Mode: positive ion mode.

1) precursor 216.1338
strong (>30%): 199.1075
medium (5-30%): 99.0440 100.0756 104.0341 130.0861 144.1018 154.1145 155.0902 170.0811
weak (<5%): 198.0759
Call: Level 4: C9H17N3O3 | [M+H]+. Eluted at 8.3 min.
Fragment ions: m/z 199.1075 C9H15N2O3+ loss of NH3; m/z 170.0811 C8H12NO3+ loss of CH6N2; m/z 144.1018 C7H14NO2+ loss of C2H4N2O; m/z 130.0861 C6H12NO2+ loss of C3H6N2O; m/z 104.0341 C3H6NO3+ loss of C6H12N2; m/z 100.0756 C5H10NO+ loss of C4H8N2O2; m/z 99.0440 C5H7O2+ loss of C4H11N3O

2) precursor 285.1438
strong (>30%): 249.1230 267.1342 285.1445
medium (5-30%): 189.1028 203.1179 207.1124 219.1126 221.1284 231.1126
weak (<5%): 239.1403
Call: Likely formula C13H20N2O5 ([M+H]+, ion C13H21N2O5+). Eluted at 8.3 min.
Fragment ions: m/z 285.1445 C13H21N2O5+ (precursor); m/z 267.1342 C13H19N2O4+ loss of H2O; m/z 249.1230 C13H17N2O3+ loss of 2 H2O; m/z 231.1126 C13H15N2O2+ loss of 3 H2O; m/z 221.1284 C12H17N2O2+ loss of CH2O2 + H2O; m/z 219.1126 C12H15N2O2+ loss of CH6O3; m/z 207.1124 C11H15N2O2+ loss of C2H6O3; m/z 203.1179 C12H15N2O+ loss of CH6O4; m/z 189.1028 C11H13N2O+ loss of C2H8O4

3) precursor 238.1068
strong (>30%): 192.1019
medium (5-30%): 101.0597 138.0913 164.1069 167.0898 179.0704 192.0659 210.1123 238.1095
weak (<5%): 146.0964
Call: The ion is C12H16NO4+. Eluted at 8.3 min.
Structure candidates for C12H15NO4 [M+H]+, most likely first: CC1OC(=O)Cn2c(C=O)ccc2C(O)C1C, p=5%; Cc1ccc(C=O)n1CCCCC(=O)C(=O)O (in silico), p=5%; CC1OC(=O)C(n2c(C=O)ccc2CO)C1C, p=4%; something else, p=86%
Fragment ions: m/z 238.1095 C12H16NO4+ (precursor); m/z 210.1123 C11H16NO3+ loss of CO; m/z 192.1019 C11H14NO2+ loss of CH2O2; m/z 192.0659 C10H10NO3+ loss of C2H6O; m/z 179.0704 C10H11O3+ loss of C2H5NO; m/z 164.1069 C10H14NO+ loss of C2H2O3; m/z 146.0964 C10H12N+ loss of C2H4O4; m/z 138.0913 C8H12NO+ loss of C4H4O3; m/z 101.0597 C5H9O2+ loss of C7H7NO2

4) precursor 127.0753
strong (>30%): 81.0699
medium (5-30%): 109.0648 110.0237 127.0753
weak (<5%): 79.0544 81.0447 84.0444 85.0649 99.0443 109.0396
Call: The ion is C7H11O2+. Eluted at 8.3 min.
Fragment ions: m/z 127.0753 C7H11O2+ (precursor); m/z 109.0648 C7H9O+ loss of H2O; m/z 81.0699 C6H9+ loss of CH2O2

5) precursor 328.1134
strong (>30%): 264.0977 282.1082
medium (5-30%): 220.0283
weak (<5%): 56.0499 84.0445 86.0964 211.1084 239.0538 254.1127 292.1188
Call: Ion C13H18N3O7+; neutral C13H17N3O7, RDBE 7; structure open. Eluted at 8.3 min.
Fragment ions: m/z 282.1082 C12H16N3O5+ loss of CH2O2; m/z 264.0977 C12H14N3O4+ loss of CH2O2 + H2O

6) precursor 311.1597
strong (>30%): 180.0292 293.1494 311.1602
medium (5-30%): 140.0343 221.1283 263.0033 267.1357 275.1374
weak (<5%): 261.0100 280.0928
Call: Likely formula C15H22N2O5 ([M+H]+, ion C15H23N2O5+). Eluted at 8.4 min.
Fragment ions: m/z 311.1602 C15H23N2O5+ (precursor); m/z 293.1494 C15H21N2O4+ loss of H2O; m/z 221.1283 C12H17N2O2+ loss of C3H6O3; m/z 180.0292 C8H6NO4+ loss of C7H17NO; m/z 140.0343 C6H6NO3+ loss of C9H17NO2

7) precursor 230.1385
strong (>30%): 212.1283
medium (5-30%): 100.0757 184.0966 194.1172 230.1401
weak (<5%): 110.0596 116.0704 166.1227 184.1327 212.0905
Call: Likely formula C11H19NO4 ([M+H]+, ion C11H20NO4+). Eluted at 8.4 min.
Fragment ions: m/z 230.1401 C11H20NO4+ (precursor); m/z 212.1283 C11H18NO3+ loss of H2O; m/z 194.1172 C11H16NO2+ loss of 2 H2O; m/z 184.0966 C9H14NO3+ loss of C2H6O; m/z 100.0757 C5H10NO+ loss of C6H10O3

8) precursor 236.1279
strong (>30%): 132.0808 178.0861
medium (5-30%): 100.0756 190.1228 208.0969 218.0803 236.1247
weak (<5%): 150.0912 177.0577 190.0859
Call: Likely formula C13H17NO3 ([M+H]+, ion C13H18NO3+). Class: Carboxylic acids and derivatives. Eluted at 8.4 min.
Structure candidates for C13H17NO3 [M+H]+, most likely first: 2-(3-oxobutylamino)-3-phenylpropanoic acid, CC(=O)CCNC(Cc1ccccc1)C(=O)O, p=50%; something else, p=50%
Fragment ions: m/z 208.0969 C11H14NO3+ loss of C2H4; m/z 190.1228 C12H16NO+ loss of CH2O2; m/z 190.0859 C11H12NO2+ loss of C2H6O; m/z 178.0861 C10H12NO2+ loss of C3H6O; m/z 150.0912 C9H12NO+ loss of C4H6O2; m/z 132.0808 C9H10N+ loss of C4H8O3; m/z 100.0756 C5H10NO+ loss of C8H8O2

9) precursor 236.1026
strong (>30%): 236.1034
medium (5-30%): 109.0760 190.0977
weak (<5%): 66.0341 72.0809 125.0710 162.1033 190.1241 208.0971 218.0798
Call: Best ion formula, uncertain: C11H14N3O3+. Eluted at 8.3 min.
Fragment ions: m/z 236.1034 C11H14N3O3+ (precursor); m/z 190.0977 C10H12N3O+ loss of CH2O2; m/z 162.1033 C9H12N3+ loss of C2H2O3; m/z 125.0710 C6H9N2O+ loss of C5H5NO2; m/z 109.0760 C6H9N2+ loss of C5H5NO3; m/z 72.0809 C4H10N+ loss of C7H4N2O3

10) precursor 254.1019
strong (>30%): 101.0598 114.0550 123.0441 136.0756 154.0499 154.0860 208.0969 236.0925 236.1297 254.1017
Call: Likely formula C12H15NO5 ([M+H]+, ion C12H16NO5+). Eluted at 8.3 min.
Fragment ions: m/z 254.1017 C12H16NO5+ (precursor); m/z 236.0925 C12H14NO4+ loss of H2O; m/z 208.0969 C11H14NO3+ loss of CH2O2; m/z 154.0860 C8H12NO2+ loss of C4H4O3; m/z 154.0499 C7H8NO3+ loss of C5H8O2; m/z 136.0756 C8H10NO+ loss of C4H6O4; m/z 123.0441 C7H7O2+ loss of C5H9NO3; m/z 114.0550 C5H8NO2+ loss of C7H8O3; m/z 101.0598 C5H9O2+ loss of C7H7NO3

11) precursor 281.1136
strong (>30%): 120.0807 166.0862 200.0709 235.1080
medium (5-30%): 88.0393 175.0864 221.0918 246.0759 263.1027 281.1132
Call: [M+H]+, C13H16N2O5, NC(CC(=O)O)C(=O)NC(Cc1ccccc1)C(=O)O, Asp-Phe [level 2]. Class: Organic acids and derivatives / Carboxylic acids and derivatives. Eluted at 8.4 min.
Fragment ions: m/z 281.1132 C13H17N2O5+ (precursor); m/z 263.1027 C13H15N2O4+ loss of H2O; m/z 246.0759 C13H12NO4+ loss of H2O + NH3; m/z 235.1080 C12H15N2O3+ loss of CH2O2; m/z 221.0918 C11H13N2O3+ (*C(N)C(=O)NC(Cc1ccccc1)C(=O)O); m/z 200.0709 C12H10NO2+ loss of CH7NO3; m/z 175.0864 C10H11N2O+ loss of C3H6O4; m/z 166.0862 C9H12NO2+ (*NC(Cc1ccccc1)C(=O)O); m/z 120.0807 C8H10N+ phenylalanine immonium; m/z 88.0393 C3H6NO2+ loss of C10H11NO3

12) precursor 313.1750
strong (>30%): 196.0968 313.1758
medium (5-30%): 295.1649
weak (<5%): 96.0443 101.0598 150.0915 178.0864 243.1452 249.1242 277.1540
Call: C15H25N2O5+ fits the precursor and fragments; [M+H]+ of C15H24N2O5. Structure not assigned. Eluted at 8.3 min.
Fragment ions: m/z 313.1758 C15H25N2O5+ (precursor); m/z 295.1649 C15H23N2O4+ loss of H2O; m/z 249.1242 C13H17N2O3+ loss of C2H8O2; m/z 196.0968 C10H14NO3+ loss of C5H11NO2; m/z 178.0864 C10H12NO2+ loss of C5H13NO3; m/z 96.0443 C5H6NO+

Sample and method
Organism: Homo sapiens
Treatment: vegan diet
Extract: wet
Material: stool
Method: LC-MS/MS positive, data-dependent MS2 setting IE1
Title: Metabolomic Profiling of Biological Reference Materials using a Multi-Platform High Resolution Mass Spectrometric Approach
